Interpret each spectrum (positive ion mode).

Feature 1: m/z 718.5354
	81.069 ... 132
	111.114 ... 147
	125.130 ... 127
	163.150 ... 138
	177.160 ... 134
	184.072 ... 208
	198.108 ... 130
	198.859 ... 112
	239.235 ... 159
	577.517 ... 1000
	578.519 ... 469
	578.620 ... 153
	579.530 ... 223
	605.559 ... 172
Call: Composition C39H77NO8P+; not identified further. Likely class: Glycerophospholipids. (p = 0.97). Elutes at 10.5 min.
Fragment ions: 81.069 C6H9+; 184.072 C5H15NO4P+; 239.235 C16H31O+; 577.517 C37H69O4+

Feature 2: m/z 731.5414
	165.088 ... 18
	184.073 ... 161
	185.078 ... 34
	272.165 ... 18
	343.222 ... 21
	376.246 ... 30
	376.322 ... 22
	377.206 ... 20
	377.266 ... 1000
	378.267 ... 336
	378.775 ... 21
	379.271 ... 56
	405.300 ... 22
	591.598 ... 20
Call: Composition C42H76NaO8+; not identified further. (p = 0.94). Elutes at 7.9 min.

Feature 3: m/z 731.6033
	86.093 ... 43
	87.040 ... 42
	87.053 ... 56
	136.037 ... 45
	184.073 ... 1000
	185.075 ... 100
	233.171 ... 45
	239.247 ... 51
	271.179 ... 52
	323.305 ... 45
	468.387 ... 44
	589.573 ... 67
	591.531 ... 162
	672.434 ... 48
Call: Lipid: SM 36:1;O2 (C41H83N2O6P, [M+H]+). Elutes at 9.6 min.
Fragment ions: 184.073 C5H15NO4P+; 239.247 C15H31N2+; 323.305 C20H39N2O+

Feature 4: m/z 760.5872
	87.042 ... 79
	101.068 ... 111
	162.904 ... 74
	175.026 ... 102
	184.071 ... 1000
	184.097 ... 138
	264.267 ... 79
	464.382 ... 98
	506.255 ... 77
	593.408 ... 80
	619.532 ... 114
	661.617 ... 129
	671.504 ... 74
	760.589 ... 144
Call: Fragments are those of a phosphatidylcholine. Mass fits PC 34:1, C42H82NO8P, as [M+H]+. Elutes at 10.7 min.
Fragment ions: 184.097 C9H14NO3+; 264.267 C18H34N+; 619.532 C39H71O5+; 671.504 C38H72O7P+; 760.589 precursor

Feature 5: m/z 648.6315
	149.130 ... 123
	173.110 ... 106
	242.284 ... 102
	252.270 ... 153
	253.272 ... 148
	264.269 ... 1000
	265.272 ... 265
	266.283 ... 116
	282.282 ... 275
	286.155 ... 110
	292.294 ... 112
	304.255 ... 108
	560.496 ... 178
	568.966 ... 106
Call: Level 3: Cer 18:1;O2/24:1 | C42H81NO3 | [M+H]+. Elutes at 12.6 min.
Fragment ions: 242.284 C16H36N+; 252.270 C17H34N+; 264.269 C18H34N+; 266.283 C18H36N+

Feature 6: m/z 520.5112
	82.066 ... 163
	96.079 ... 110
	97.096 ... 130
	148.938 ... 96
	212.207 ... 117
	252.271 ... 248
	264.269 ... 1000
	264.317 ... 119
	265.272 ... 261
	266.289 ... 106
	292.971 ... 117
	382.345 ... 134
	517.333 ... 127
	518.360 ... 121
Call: Lipid: Cer 18:1;O2/16:0 (C34H67NO3, [M+H-H2O]+). Elutes at 12.5 min.
Fragment ions: 82.066 C5H8N+; 264.269 C18H34N+

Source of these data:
Study organism: Homo sapiens
Acquired on: maXis
Preparation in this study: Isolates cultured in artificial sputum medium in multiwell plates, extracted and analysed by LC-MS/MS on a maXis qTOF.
Material: culture
Medium: artificial sputum medium
Title: CF Strains ASM Media
Tags: Cystic Fibrosis, isolates, pathogen
MassIVE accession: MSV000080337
